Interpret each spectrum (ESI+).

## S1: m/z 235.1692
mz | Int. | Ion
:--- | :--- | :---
55.0550 | 7 | C4H7+ (loss of C11H16O2)
57.0706 | 34 | C4H9+ (loss of C11H14O2)
67.0548 | 18 | C5H7+ (loss of C10H16O2)
69.0704 | 8 | C5H9+ (loss of C10H14O2)
79.0549 | 25 | C6H7+ (loss of C9H16O2)
81.0705 | 31 | C6H9+ (loss of C9H14O2)
85.0651 | 6 | C5H9O+ (loss of C10H14O)
87.8650 | 5 | 
91.0547 | 15 | C7H7+ (loss of C8H16O2)
93.0704 | 39 | C7H9+ (loss of C8H14O2)
95.0862 | 36 | C7H11+ (loss of C8H12O2)
105.0701 | 7 | C8H9+ (loss of C7H14O2)
107.0860 | 34 | C8H11+ (loss of C7H12O2)
109.1012 | 16 | C8H13+ (loss of C7H10O2)
119.0858 | 19 | C9H11+ (loss of C6H12O2)
121.1014 | 31 | C9H13+ (loss of C6H10O2)
123.0806 | 9 | C8H11O+ (loss of C7H12O)
133.1013 | 24 | C10H13+ (loss of C5H10O2)
135.1169 | 24 | C10H15+ (loss of C5H8O2)
137.0966 | 7 | C9H13O+ (loss of C6H10O)
147.1170 | 18 | C11H15+ (loss of C4H8O2)
149.1324 | 8 | C11H17+ (loss of C4H6O2)
161.1326 | 10 | C12H17+ (loss of C3H6O2)
175.1483 | 10 | C13H19+ (loss of C2H4O2)
176.9778 | 6 | 
179.1064 | 39 | C11H15O2+ (loss of C4H8)
189.1636 | 6 | C14H21+ (loss of CH2O2)
191.1792 | 6 | C14H23+ (loss of CO2)
217.1594 | 6 | C15H21O+ (loss of H2O)
217.1944 | 20 | 
235.1691 | 100 | C15H23O2+ (precursor)
Call: Likely formula C15H22O2 ([M+H]+, ion C15H23O2+). (p = 0.95). Retention time: 11.4 min.
Possible structures for C15H22O2 [M+H]+ (probability): 3,5-Ditert-butyl-4-hydroxybenzaldehyde, CC(C)(C)c1cc(C=O)cc(C(C)(C)C)c1O 0.11; 3,5-Di-tert-butylsalicylaldehyde, CC(C)(C)c1cc(C=O)c(O)c(C(C)(C)C)c1 0.11; 3,5-Di-tert-butylbenzoic acid, CC(C)(C)c1cc(C(=O)O)cc(C(C)(C)C)c1 0.04; none of these 0.74

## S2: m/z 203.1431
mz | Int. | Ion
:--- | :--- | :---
50.0652 | 4 | 
55.0551 | 4 | C4H7+ (loss of C10H12O)
67.0550 | 5 | C5H7+ (loss of C9H12O)
69.0705 | 35 | C5H9+ (loss of C9H10O)
79.0551 | 5 | C6H7+ (loss of C8H12O)
81.0705 | 8 | C6H9+ (loss of C8H10O)
83.0495 | 5 | C5H7O+ (loss of C9H12)
91.0552 | 6 | C7H7+ (loss of C7H12O)
93.0704 | 9 | C7H9+ (loss of C7H10O)
95.0493 | 22 | C6H7O+ (loss of C8H12)
95.0859 | 19 | C7H11+ (loss of C7H8O)
97.0652 | 13 | C6H9O+ (loss of C8H10)
105.0703 | 24 | C8H9+ (loss of C6H10O)
107.0859 | 18 | C8H11+ (loss of C6H8O)
109.0656 | 6 | C7H9O+ (loss of C7H10)
119.0860 | 34 | C9H11+ (loss of C5H8O)
121.1012 | 11 | C9H13+ (loss of C5H6O)
129.0694 | 5 | C10H9+ (loss of C4H10O)
133.0645 | 5 | C9H9O+ (loss of C5H10)
133.1014 | 13 | C10H13+ (loss of C4H6O)
142.0777 | 11 | C11H10+•
143.0855 | 24 | C11H11+ (loss of C3H8O)
145.1015 | 16 | C11H13+ (loss of C3H6O)
147.0807 | 11 | C10H11O+ (loss of C4H8)
147.1176 | 6 | C11H15+ (loss of C3H4O)
157.1013 | 29 | C12H13+ (loss of C2H6O)
159.1165 | 30 | C12H15+ (loss of C2H4O)
161.0964 | 12 | C11H13O+ (loss of C3H6)
161.1318 | 9 | 
170.1094 | 17 | C13H14+•
173.1332 | 9 | C13H17+ (loss of CH2O)
175.1486 | 13 | C13H19+ (loss of CO)
185.1329 | 33 | C14H17+ (loss of H2O)
203.1431 | 100 | C14H19O+ (precursor)
Call: Ion formula C14H19O+; adduct and structure open. (p = 1.00). Retention time: 11.4 min.

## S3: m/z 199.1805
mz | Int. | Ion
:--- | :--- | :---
72.0448 | 5 | C3H6NO+ (loss of C8H17N)
74.0970 | 100 | C4H12N+ (loss of C7H11NO)
83.0859 | 7 | C6H11+ (loss of C5H12N2O)
100.0760 | 30 | C5H10NO+ (loss of C6H13N)
121.0285 | 12 | 
199.1808 | 22 | C11H23N2O+ (precursor)
Call: Likely formula C11H22N2O ([M+H]+, ion C11H23N2O+). Class: Organic carbonic acids and derivatives. (p = 0.95). Retention time: 11.2 min.
Possible structures for C11H22N2O [M+H]+ (probability): 3-cyclohexyl-1,1-diethylurea, CCN(CC)C(=O)NC1CCCCC1 0.20; none of these 0.80

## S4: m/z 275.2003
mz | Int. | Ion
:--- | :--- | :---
55.0549 | 16 | C4H7+
67.0548 | 34 | C5H7+
69.0705 | 28 | C5H9+
79.0548 | 22 | C6H7+ (loss of C12H20O2)
81.0704 | 36 | C6H9+ (loss of C12H18O2)
83.0860 | 9 | C6H11+ (loss of C12H16O2)
91.0547 | 68 | C7H7+ (loss of C11H20O2)
93.0703 | 28 | C7H9+ (loss of C11H18O2)
95.0859 | 38 | C7H11+ (loss of C11H16O2)
105.0702 | 71 | C8H9+ (loss of C10H18O2)
107.0858 | 19 | C8H11+ (loss of C10H16O2)
109.1015 | 14 | C8H13+ (loss of C10H14O2)
117.0701 | 22 | C9H9+ (loss of C9H18O2)
119.0857 | 75 | C9H11+ (loss of C9H16O2)
121.1013 | 16 | C9H13+ (loss of C9H14O2)
129.0699 | 9 | C10H9+ (loss of C8H18O2)
131.0856 | 35 | C10H11+ (loss of C8H16O2)
133.1012 | 70 | C10H13+ (loss of C8H14O2)
135.1168 | 8 | C10H15+ (loss of C8H12O2)
143.0856 | 8 | C11H11+ (loss of C7H16O2)
145.1011 | 25 | C11H13+ (loss of C7H14O2)
147.1168 | 41 | C11H15+ (loss of C7H12O2)
157.1011 | 11 | C12H13+ (loss of C6H14O2)
159.1168 | 24 | C12H15+ (loss of C6H12O2)
161.1324 | 33 | C12H17+ (loss of C6H10O2)
169.1012 | 9 | 
171.1169 | 11 | C13H15+ (loss of C5H12O2)
173.1324 | 39 | C13H17+ (loss of C5H10O2)
175.1481 | 11 | C13H19+ (loss of C5H8O2)
183.1170 | 11 | 
187.1118 | 10 | C13H15O+ (loss of C5H12O)
197.1324 | 9 | C15H17+ (loss of C3H10O2)
201.1274 | 7 | C14H17O+ (loss of C4H10O)
239.1795 | 11 | C18H23+ (loss of 2 H2O)
257.1896 | 10 | 
275.2003 | 100 | C18H27O2+ (precursor)
Call: Ion formula C18H27O2+; adduct and structure open. Class: Fatty Acyls. (p = 1.00). Retention time: 11.2 min.

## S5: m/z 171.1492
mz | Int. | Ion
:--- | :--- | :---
55.0549 | 10 | C4H7+ (loss of C5H12N2O)
69.0705 | 4 | C5H9+ (loss of C4H10N2O)
72.0450 | 90 | C3H6NO+ (loss of C6H13N)
83.0861 | 25 | C6H11+ (loss of C3H8N2O)
89.0714 | 100 | C3H9N2O+ (loss of C6H10)
148.9773 | 5 | 
171.1492 | 93 | C9H19N2O+ (precursor)
Call: Likely formula C9H18N2O ([M+H]+, ion C9H19N2O+). (p = 0.90). Retention time: 11.3 min.
Possible structures for C9H18N2O [M+H]+ (probability): 3-Cyclohexyl-1,1-dimethylurea, CN(C)C(=O)NC1CCCCC1 0.28; none of these 0.72

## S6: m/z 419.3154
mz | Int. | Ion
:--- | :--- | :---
57.0705 | 52 | C4H9+
71.0861 | 100 | C5H11+
85.1018 | 47 | C6H13+
149.0233 | 80 | C8H5O3+
224.2708 | 6 | 
Call: Ion C26H43O4+; neutral C26H42O4, RDBE 6; structure open. Retention time: 11.2 min.

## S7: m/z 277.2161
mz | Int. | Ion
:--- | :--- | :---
55.0549 | 14 | C4H7+
67.0549 | 30 | C5H7+
69.0705 | 18 | C5H9+
79.0548 | 60 | C6H7+ (loss of C12H22O2)
81.0704 | 41 | C6H9+ (loss of C12H20O2)
83.0860 | 12 | C6H11+ (loss of C12H18O2)
91.0547 | 12 | C7H7+ (loss of C11H22O2)
93.0703 | 100 | C7H9+ (loss of C11H20O2)
95.0860 | 34 | C7H11+ (loss of C11H18O2)
97.1016 | 7 | C7H13+ (loss of C11H16O2)
105.0702 | 13 | C8H9+ (loss of C10H20O2)
107.0858 | 63 | C8H11+ (loss of C10H18O2)
109.1015 | 20 | C8H13+ (loss of C10H16O2)
119.0858 | 14 | C9H11+ (loss of C9H18O2)
121.1014 | 69 | C9H13+ (loss of C9H16O2)
123.1170 | 6 | C9H15+ (loss of C9H14O2)
131.0857 | 5 | C10H11+ (loss of C8H18O2)
133.1012 | 16 | C10H13+ (loss of C8H16O2)
135.1169 | 67 | C10H15+ (loss of C8H14O2)
145.1012 | 5 | C11H13+ (loss of C7H16O2)
147.1168 | 12 | C11H15+ (loss of C7H14O2)
149.1325 | 33 | C11H17+ (loss of C7H12O2)
159.1171 | 4 | C12H15+ (loss of C6H14O2)
161.1326 | 8 | C12H17+ (loss of C6H12O2)
163.1481 | 9 | C12H19+ (loss of C6H10O2)
175.1486 | 4 | C13H19+ (loss of C5H10O2)
221.1535 | 5 | C14H21O2+ (loss of C4H8)
259.2059 | 5 | C18H27O+ (loss of H2O)
277.2161 | 47 | C18H29O2+ (precursor)
Call: Ion formula C18H29O2+; adduct and structure open. (p = 1.00). Retention time: 11.4 min.

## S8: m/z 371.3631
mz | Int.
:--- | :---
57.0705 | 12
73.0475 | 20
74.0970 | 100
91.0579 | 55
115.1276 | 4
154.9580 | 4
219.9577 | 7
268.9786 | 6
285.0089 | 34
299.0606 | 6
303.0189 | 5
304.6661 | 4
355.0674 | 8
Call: Not annotated. Retention time: 11.4 min.

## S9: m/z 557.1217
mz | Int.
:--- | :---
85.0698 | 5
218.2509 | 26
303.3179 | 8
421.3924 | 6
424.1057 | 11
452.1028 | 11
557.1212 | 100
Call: Unassigned. Retention time: 11.2 min.

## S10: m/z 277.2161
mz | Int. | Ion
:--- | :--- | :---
55.0549 | 16 | C4H7+
67.0549 | 40 | C5H7+
69.0705 | 25 | C5H9+
79.0548 | 47 | C6H7+ (loss of C12H22O2)
81.0704 | 55 | C6H9+ (loss of C12H20O2)
83.0861 | 16 | C6H11+ (loss of C12H18O2)
91.0547 | 18 | C7H7+ (loss of C11H22O2)
93.0704 | 90 | C7H9+ (loss of C11H20O2)
95.0860 | 48 | C7H11+ (loss of C11H18O2)
97.1014 | 7 | C7H13+ (loss of C11H16O2)
105.0703 | 21 | C8H9+ (loss of C10H20O2)
107.0859 | 62 | C8H11+ (loss of C10H18O2)
109.1015 | 31 | C8H13+ (loss of C10H16O2)
119.0858 | 24 | C9H11+ (loss of C9H18O2)
121.1014 | 90 | C9H13+ (loss of C9H16O2)
123.1171 | 11 | C9H15+ (loss of C9H14O2)
131.0856 | 10 | C10H11+ (loss of C8H18O2)
133.1013 | 27 | C10H13+ (loss of C8H16O2)
135.1169 | 71 | C10H15+ (loss of C8H14O2)
145.1015 | 8 | C11H13+ (loss of C7H16O2)
147.1169 | 29 | C11H15+ (loss of C7H14O2)
149.0961 | 7 | C10H13O+ (loss of C8H16O)
149.1327 | 41 | C11H17+ (loss of C7H12O2)
161.1326 | 16 | C12H17+ (loss of C6H12O2)
163.1482 | 30 | C12H19+ (loss of C6H10O2)
171.1171 | 7 | 
175.1120 | 8 | C12H15O+ (loss of C6H14O)
175.1486 | 11 | C13H19+ (loss of C5H10O2)
193.1221 | 8 | C12H17O2+ (loss of C6H12)
207.1377 | 10 | C13H19O2+ (loss of C5H10)
217.1950 | 7 | C16H25+ (loss of C2H4O2)
221.1538 | 14 | C14H21O2+ (loss of C4H8)
235.1696 | 12 | C15H23O2+ (loss of C3H6)
241.1954 | 8 | C18H25+ (loss of 2 H2O)
259.2054 | 9 | 
277.2161 | 100 | C18H29O2+ (precursor)
Call: Ion formula C18H29O2+; adduct and structure open. (p = 1.00). Retention time: 11.3 min.

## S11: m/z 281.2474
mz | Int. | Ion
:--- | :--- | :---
55.0550 | 32 | C4H7+
57.0342 | 10 | C3H5O+
57.0706 | 62 | C4H9+
67.0548 | 46 | C5H7+
69.0705 | 78 | C5H9+
71.0497 | 12 | C4H7O+
71.0862 | 69 | C5H11+
73.0474 | 21 | 
81.0705 | 100 | C6H9+
83.0859 | 55 | C6H11+ (loss of C12H22O2)
85.0656 | 15 | C5H9O+ (loss of C13H24O)
85.1017 | 20 | C6H13+ (loss of C12H20O2)
91.0583 | 13 | 
93.0701 | 26 | C7H9+ (loss of C11H24O2)
95.0860 | 92 | C7H11+ (loss of C11H22O2)
97.1017 | 44 | C7H13+ (loss of C11H20O2)
105.0700 | 16 | C8H9+ (loss of C10H24O2)
107.0857 | 28 | C8H11+ (loss of C10H22O2)
109.1015 | 53 | C8H13+ (loss of C10H20O2)
111.0804 | 13 | C7H11O+ (loss of C11H22O)
119.0858 | 17 | C9H11+ (loss of C9H22O2)
121.1012 | 26 | C9H13+ (loss of C9H20O2)
123.1168 | 26 | C9H15+ (loss of C9H18O2)
133.1012 | 18 | C10H13+ (loss of C8H20O2)
135.1171 | 13 | C10H15+ (loss of C8H18O2)
137.0959 | 14 | C9H13O+ (loss of C9H20O)
137.1321 | 13 | C10H17+ (loss of C8H16O2)
141.1268 | 12 | C9H17O+ (loss of C9H16O)
147.1169 | 17 | C11H15+ (loss of C7H18O2)
149.1317 | 8 | 
155.1430 | 10 | C10H19O+ (loss of C8H14O)
161.1323 | 8 | 
245.2256 | 15 | 
263.2370 | 9 | C18H31O+ (loss of H2O)
265.0218 | 9 | 
266.9993 | 47 | 
Call: Ion formula C18H33O2+; adduct and structure open. Class: Fatty Acyls. (p = 1.00). Retention time: 11.3 min.

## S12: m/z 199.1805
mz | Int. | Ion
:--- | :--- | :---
69.0703 | 5 | C5H9+ (loss of C6H14N2O)
72.0450 | 7 | C3H6NO+ (loss of C8H17N)
74.0970 | 100 | C4H12N+ (loss of C7H11NO)
83.0863 | 7 | C6H11+ (loss of C5H12N2O)
100.0761 | 29 | C5H10NO+ (loss of C6H13N)
199.1811 | 28 | C11H23N2O+ (precursor)
Call: Likely formula C11H22N2O ([M+H]+, ion C11H23N2O+). Class: Organic carbonic acids and derivatives. (p = 0.95). Retention time: 11.3 min.
Possible structures for C11H22N2O [M+H]+ (probability): 3-cyclohexyl-1,1-diethylurea, CCN(CC)C(=O)NC1CCCCC1 0.20; none of these 0.80

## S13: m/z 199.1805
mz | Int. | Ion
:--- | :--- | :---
72.0450 | 5 | C3H6NO+ (loss of C8H17N)
74.0970 | 100 | C4H12N+ (loss of C7H11NO)
83.0859 | 7 | C6H11+ (loss of C5H12N2O)
100.0761 | 28 | C5H10NO+ (loss of C6H13N)
199.1812 | 23 | C11H23N2O+ (precursor)
Call: Likely formula C11H22N2O ([M+H]+, ion C11H23N2O+). Class: Organic carbonic acids and derivatives. (p = 0.96). Retention time: 11.4 min.
Possible structures for C11H22N2O [M+H]+ (probability): 3-cyclohexyl-1,1-diethylurea, CCN(CC)C(=O)NC1CCCCC1 0.20; none of these 0.80

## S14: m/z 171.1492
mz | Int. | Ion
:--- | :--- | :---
55.0549 | 15 | C4H7+ (loss of C5H12N2O)
69.0705 | 13 | C5H9+ (loss of C4H10N2O)
72.0450 | 86 | C3H6NO+ (loss of C6H13N)
83.0861 | 30 | C6H11+ (loss of C3H8N2O)
89.0714 | 100 | C3H9N2O+ (loss of C6H10)
148.9772 | 6 | 
171.1492 | 86 | C9H19N2O+ (precursor)
Call: Likely formula C9H18N2O ([M+H]+, ion C9H19N2O+). (p = 0.91). Retention time: 11.4 min.
Possible structures for C9H18N2O [M+H]+ (probability): 3-Cyclohexyl-1,1-dimethylurea, CN(C)C(=O)NC1CCCCC1 0.49; none of these 0.51

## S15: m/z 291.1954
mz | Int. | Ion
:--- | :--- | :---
55.0547 | 11 | C4H7+
67.0547 | 18 | C5H7+
69.0340 | 10 | C4H5O+
69.0705 | 13 | C5H9+
79.0548 | 24 | C6H7+
81.0702 | 37 | C6H9+
83.0858 | 12 | C6H11+
91.0547 | 13 | C7H7+
93.0703 | 32 | C7H9+ (loss of C11H18O3)
95.0494 | 19 | C6H7O+ (loss of C12H20O2)
95.0860 | 23 | C7H11+ (loss of C11H16O3)
105.0703 | 13 | C8H9+ (loss of C10H18O3)
107.0495 | 14 | C7H7O+ (loss of C11H20O2)
107.0856 | 23 | C8H11+ (loss of C10H16O3)
109.0649 | 14 | C7H9O+ (loss of C11H18O2)
119.0855 | 26 | C9H11+ (loss of C9H16O3)
121.0648 | 9 | C8H9O+ (loss of C10H18O2)
121.1013 | 17 | C9H13+ (loss of C9H14O3)
123.0807 | 14 | C8H11O+ (loss of C10H16O2)
131.0853 | 13 | C10H11+ (loss of C8H16O3)
133.1016 | 16 | C10H13+ (loss of C8H14O3)
135.0803 | 34 | C9H11O+ (loss of C9H16O2)
135.1169 | 13 | C10H15+ (loss of C8H12O3)
143.0856 | 8 | C11H11+ (loss of C7H16O3)
147.0802 | 23 | C10H11O+ (loss of C8H16O2)
147.1166 | 9 | C11H15+ (loss of C7H12O3)
149.0956 | 10 | C10H13O+ (loss of C8H14O2)
157.0994 | 9 | 
161.0961 | 13 | C11H13O+ (loss of C7H14O2)
161.1337 | 8 | C12H17+ (loss of C6H10O3)
163.0756 | 10 | C10H11O2+ (loss of C8H16O)
191.1432 | 100 | C13H19O+ (loss of C5H8O2)
224.2547 | 11 | 
245.1898 | 13 | C17H25O+ (loss of CH2O2)
273.1832 | 39 | 
291.1948 | 39 | C18H27O3+ (precursor)
Call: Ion formula C18H27O3+; adduct and structure open. (p = 1.00). Retention time: 11.2 min.

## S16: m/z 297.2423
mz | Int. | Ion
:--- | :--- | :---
55.0550 | 18 | C4H7+
57.0706 | 67 | C4H9+
67.0549 | 56 | C5H7+
69.0705 | 27 | C5H9+
71.0862 | 26 | C5H11+
79.0546 | 20 | C6H7+
81.0704 | 100 | C6H9+
83.0861 | 26 | C6H11+
85.0650 | 15 | C5H9O+
85.1016 | 52 | C6H13+
91.0545 | 13 | C7H7+
93.0703 | 29 | C7H9+
95.0859 | 86 | C7H11+
97.1016 | 18 | C7H13+
99.0807 | 18 | C6H11O+ (loss of C12H22O2)
105.0701 | 17 | C8H9+ (loss of C10H24O3)
107.0860 | 26 | C8H11+ (loss of C10H22O3)
109.1013 | 37 | C8H13+ (loss of C10H20O3)
113.0963 | 56 | C7H13O+ (loss of C11H20O2)
119.0858 | 17 | C9H11+ (loss of C9H22O3)
121.1014 | 28 | C9H13+ (loss of C9H20O3)
123.1169 | 16 | C9H15+ (loss of C9H18O3)
127.1118 | 17 | C8H15O+ (loss of C10H18O2)
133.1014 | 36 | C10H13+ (loss of C8H20O3)
135.1171 | 22 | C10H15+ (loss of C8H18O3)
141.1276 | 13 | C9H17O+ (loss of C9H16O2)
143.0857 | 77 | C11H11+ (loss of C7H22O3)
145.1008 | 16 | C11H13+ (loss of C7H20O3)
149.1322 | 20 | C11H17+ (loss of C7H16O3)
159.1171 | 17 | C12H15+ (loss of C6H18O3)
209.1322 | 35 | 
218.8695 | 17 | 
251.1792 | 91 | 
261.2223 | 14 | C18H29O+ (loss of 2 H2O)
279.2311 | 24 | 
283.0312 | 26 | 
Call: Ion formula C18H33O3+; adduct and structure open. (p = 0.92). Retention time: 11.4 min.

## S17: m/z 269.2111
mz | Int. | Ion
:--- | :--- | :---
55.0550 | 13 | C4H7+
57.0706 | 100 | C4H9+
67.0549 | 33 | C5H7+
69.0705 | 30 | C5H9+
69.0744 | 7 | 
71.0862 | 60 | C5H11+ (loss of C11H18O3)
79.0548 | 12 | C6H7+ (loss of C10H22O3)
81.0704 | 46 | C6H9+ (loss of C10H20O3)
83.0496 | 12 | C5H7O+ (loss of C11H22O2)
83.0858 | 23 | C6H11+ (loss of C10H18O3)
85.1018 | 67 | C6H13+ (loss of C10H16O3)
93.0700 | 18 | C7H9+ (loss of C9H20O3)
95.0860 | 91 | C7H11+ (loss of C9H18O3)
97.1013 | 8 | C7H13+ (loss of C9H16O3)
107.0856 | 18 | C8H11+ (loss of C8H18O3)
109.1017 | 35 | C8H13+ (loss of C8H16O3)
111.0439 | 10 | C6H7O2+ (loss of C10H22O)
111.0801 | 8 | C7H11O+ (loss of C9H18O2)
121.1015 | 28 | C9H13+ (loss of C7H16O3)
135.1163 | 15 | C10H15+ (loss of C6H14O3)
159.1169 | 6 | 
169.1587 | 46 | C11H21O+ (loss of C5H8O2)
205.1946 | 8 | 
209.1901 | 58 | C14H25O+ (loss of C2H4O2)
224.2593 | 7 | 
269.2127 | 55 | C16H29O3+ (precursor)
Call: Ion formula C16H29O3+; adduct and structure open. (p = 1.00). Retention time: 11.3 min.

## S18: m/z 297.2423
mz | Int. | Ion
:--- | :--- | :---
55.0548 | 11 | C4H7+
57.0705 | 33 | C4H9+
67.0548 | 44 | C5H7+
69.0705 | 19 | C5H9+
79.0547 | 10 | C6H7+
81.0704 | 36 | C6H9+
83.0862 | 17 | C6H11+
85.0651 | 5 | C5H9O+
85.1016 | 100 | C6H13+
91.0547 | 8 | C7H7+
93.0703 | 17 | C7H9+
95.0860 | 46 | C7H11+
97.0651 | 8 | C6H9O+
97.1014 | 17 | C7H13+
107.0859 | 21 | C8H11+ (loss of C10H22O3)
109.1015 | 19 | C8H13+ (loss of C10H20O3)
111.0808 | 7 | C7H11O+ (loss of C11H22O2)
113.0963 | 98 | C7H13O+ (loss of C11H20O2)
121.1011 | 17 | C9H13+ (loss of C9H20O3)
123.1166 | 8 | C9H15+ (loss of C9H18O3)
125.0959 | 8 | C8H13O+ (loss of C10H20O2)
131.0854 | 6 | C10H11+ (loss of C8H22O3)
133.1013 | 41 | C10H13+ (loss of C8H20O3)
135.1171 | 14 | C10H15+ (loss of C8H18O3)
145.1014 | 6 | C11H13+ (loss of C7H20O3)
149.0963 | 9 | C10H13O+ (loss of C8H20O2)
149.1326 | 26 | C11H17+ (loss of C7H16O3)
151.1119 | 11 | C10H15O+ (loss of C8H18O2)
153.1273 | 7 | C10H17O+ (loss of C8H16O2)
159.1171 | 6 | C12H15+ (loss of C6H18O3)
167.1429 | 13 | C11H19O+ (loss of C7H14O2)
181.1587 | 9 | C12H21O+ (loss of C6H12O2)
243.2106 | 10 | C18H27+ (loss of 3 H2O)
261.2211 | 15 | C18H29O+ (loss of 2 H2O)
279.2312 | 27 | 
283.0304 | 8 | 
Call: Ion formula C18H33O3+; adduct and structure open. (p = 1.00). Retention time: 11.1 min.

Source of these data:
Species: Oscillatoria acuminata PCC 6304
Instrument: Q Exactive HF
Material: culture supernatant
Setting: shaking flask culture
Extract: solid phase extraction
Title: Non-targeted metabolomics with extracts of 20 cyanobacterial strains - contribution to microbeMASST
